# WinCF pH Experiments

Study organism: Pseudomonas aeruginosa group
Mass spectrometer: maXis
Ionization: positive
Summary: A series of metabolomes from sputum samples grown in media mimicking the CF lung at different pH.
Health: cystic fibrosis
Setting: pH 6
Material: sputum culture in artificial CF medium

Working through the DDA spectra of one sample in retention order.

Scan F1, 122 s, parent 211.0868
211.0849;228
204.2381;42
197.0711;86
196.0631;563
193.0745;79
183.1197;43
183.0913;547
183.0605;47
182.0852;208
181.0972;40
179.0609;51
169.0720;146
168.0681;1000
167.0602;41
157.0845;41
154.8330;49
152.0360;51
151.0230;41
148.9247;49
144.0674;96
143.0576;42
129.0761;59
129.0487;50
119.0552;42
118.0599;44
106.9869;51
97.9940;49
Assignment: Level 3: C13H10N2O | [M+H]+ | Pyocyanin or isomer | Cn1c2cccc(=O)c-2nc2ccccc21. Class: Organoheterocyclic compounds > Diazanaphthalenes.
Peak assignments: 211.0849 = precursor; 197.0711 = C12H9N2O+ (loss of CH2); 196.0631 = C12H8N2O+•; 193.0745 = C13H9N2+ (loss of H2O); 183.0913 = C12H11N2+ (loss of CO); 168.0681 = C11H8N2+•; 167.0602 = C11H7N2+ (loss of C2H4O)

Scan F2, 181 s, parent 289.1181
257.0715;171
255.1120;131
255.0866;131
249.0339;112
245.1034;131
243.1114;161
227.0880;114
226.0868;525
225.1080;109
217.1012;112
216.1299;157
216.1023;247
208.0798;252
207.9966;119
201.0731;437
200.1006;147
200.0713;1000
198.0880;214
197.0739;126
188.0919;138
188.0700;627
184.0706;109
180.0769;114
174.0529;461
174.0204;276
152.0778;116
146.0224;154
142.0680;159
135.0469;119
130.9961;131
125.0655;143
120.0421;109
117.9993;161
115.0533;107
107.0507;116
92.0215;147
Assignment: C15H17N2O4+; most likely C15H16N2O4 as [M+H]+. No structure assigned.
Chance of each structure for C15H16N2O4 [M+H]+: Apaziquone, Cn1c(C=CCO)c(CO)c2c1C(=O)C=C(N1CC1)C2=O, p=32%; CC(=O)c1cc2ccc(NCC(N)C(=O)O)cc2cc1O (in silico), p=4%; NC(CNc1ccc2cc(C(=O)CO)ccc2c1)C(=O)O (in silico), p=4%; none of these, p=60%
Peak assignments: 245.1034 = C14H15NO3+•; 243.1114 = C14H15N2O2+ (loss of CH2O2); 226.0868 = C14H12NO2+ (loss of CH5NO2); 216.1023 = C13H14NO2+ (loss of C2H3NO2); 200.0713 = C12H10NO2+ (loss of C3H7NO2); 198.0880 = C10H14O4+•; 188.0700 = C11H10NO2+; 180.0769 = C10H12O3+•; 115.0533 = C9H7+

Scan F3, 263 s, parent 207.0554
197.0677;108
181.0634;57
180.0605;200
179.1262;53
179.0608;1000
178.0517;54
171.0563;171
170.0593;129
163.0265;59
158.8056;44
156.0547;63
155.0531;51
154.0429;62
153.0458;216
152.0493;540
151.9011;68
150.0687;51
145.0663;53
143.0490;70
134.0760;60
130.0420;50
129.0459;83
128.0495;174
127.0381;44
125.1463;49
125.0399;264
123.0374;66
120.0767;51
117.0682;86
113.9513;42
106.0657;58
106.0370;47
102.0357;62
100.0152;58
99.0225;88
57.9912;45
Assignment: Ion formula C13H7N2O+; adduct and structure open.
Chance of each structure for C13H8N2O2 [M+H-H2O]+: phenazine-1-carboxylic acid, O=C(O)c1cccc2nc3ccccc3nc12, p=30%; none of these, p=70%
Peak assignments: 179.0608 = C12H7N2+ (loss of CO); 152.0493 = C11H6N+ (loss of C2HNO)

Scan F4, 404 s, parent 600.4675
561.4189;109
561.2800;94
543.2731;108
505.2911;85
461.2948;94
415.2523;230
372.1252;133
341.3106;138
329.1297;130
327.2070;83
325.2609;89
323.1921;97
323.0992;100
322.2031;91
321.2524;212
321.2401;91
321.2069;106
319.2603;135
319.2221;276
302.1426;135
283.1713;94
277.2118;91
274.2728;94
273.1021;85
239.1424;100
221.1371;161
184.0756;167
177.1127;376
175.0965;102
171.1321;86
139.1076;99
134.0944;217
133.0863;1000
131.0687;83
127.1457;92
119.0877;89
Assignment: Ion formula C30H66NO10+; adduct and structure open. Likely class: Organooxygen compounds.
Peak assignments: 415.2523 = C18H39O10+; 322.2031 = C18H28NO4+; 321.2401 = C20H33O3+; 321.2069 = C19H29O4+; 302.1426 = C10H24NO9+; 274.2728 = C16H36NO2+; 239.1424 = C17H19O+; 221.1371 = C10H21O5+; 184.0756 = C12H10NO+; 177.1127 = C8H17O4+; 175.0965 = C8H15O4+; 133.0863 = C6H13O3+

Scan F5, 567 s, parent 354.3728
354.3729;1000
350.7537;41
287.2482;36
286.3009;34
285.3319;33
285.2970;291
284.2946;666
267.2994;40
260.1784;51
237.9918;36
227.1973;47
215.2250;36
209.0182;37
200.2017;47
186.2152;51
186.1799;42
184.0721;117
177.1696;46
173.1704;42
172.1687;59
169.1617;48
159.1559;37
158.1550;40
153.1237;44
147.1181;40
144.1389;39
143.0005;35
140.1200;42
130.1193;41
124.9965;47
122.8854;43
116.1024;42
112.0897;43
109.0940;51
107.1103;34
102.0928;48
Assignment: C23H48NO+; most likely C23H47NO as [M+H]+. No structure assigned. Likely class: Fatty Acyls.
Chance of each structure for C23H47NO [M+H]+: amylamine-C18:0, CCCCCCCCCCCCCCCCCC(=O)NCCCCC, p=5%; N-(3-methylbutyl)octadecanamide, CCCCCCCCCCCCCCCCCC(=O)NCCC(C)C, p=5%; none of these, p=90%
Peak assignments: 354.3729 = precursor; 284.2946 = C18H38NO+ (loss of C5H10); 200.2017 = C12H26NO+; 172.1687 = C10H22NO+; 144.1389 = C8H18NO+

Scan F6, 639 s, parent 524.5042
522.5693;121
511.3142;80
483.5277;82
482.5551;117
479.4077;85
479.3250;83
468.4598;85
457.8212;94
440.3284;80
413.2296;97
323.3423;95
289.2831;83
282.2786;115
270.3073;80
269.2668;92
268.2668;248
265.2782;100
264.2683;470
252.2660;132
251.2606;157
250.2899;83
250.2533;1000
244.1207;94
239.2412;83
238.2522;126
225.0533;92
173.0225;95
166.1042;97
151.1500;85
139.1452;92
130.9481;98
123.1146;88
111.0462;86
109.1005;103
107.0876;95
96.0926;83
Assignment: Fragments are those of a ceramide. Mass fits Cer 33:1;O2, C33H65NO3, as [M+H]+.
Peak assignments: 282.2786 = C18H36NO+; 264.2683 = C18H34N+; 250.2533 = C17H32N+; 238.2522 = C16H32N+; 109.1005 = C8H13+

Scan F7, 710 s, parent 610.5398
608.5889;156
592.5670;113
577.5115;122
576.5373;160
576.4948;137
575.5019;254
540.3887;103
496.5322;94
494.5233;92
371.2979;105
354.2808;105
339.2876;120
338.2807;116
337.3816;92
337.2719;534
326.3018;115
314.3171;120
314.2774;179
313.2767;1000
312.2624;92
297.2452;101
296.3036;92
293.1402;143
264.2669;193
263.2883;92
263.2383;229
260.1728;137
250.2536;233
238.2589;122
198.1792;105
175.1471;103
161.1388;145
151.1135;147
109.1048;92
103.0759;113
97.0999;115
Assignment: Ion formula C37H72NO5+; adduct and structure open. Likely class: Glycerolipids.
Peak assignments: 576.4948 = C36H66NO4+ (loss of CH6O); 575.5019 = C37H67O4+ (loss of H2O + NH3); 339.2876 = C21H39O3+; 337.3816 = C24H49+; 337.2719 = C21H37O3+; 313.2767 = C22H35N+•; 297.2452 = C21H31N+•; 264.2669 = C18H34N+; 263.2383 = C18H31O+; 250.2536 = C17H32N+; 175.1471 = C13H19+; 103.0759 = C5H11O2+
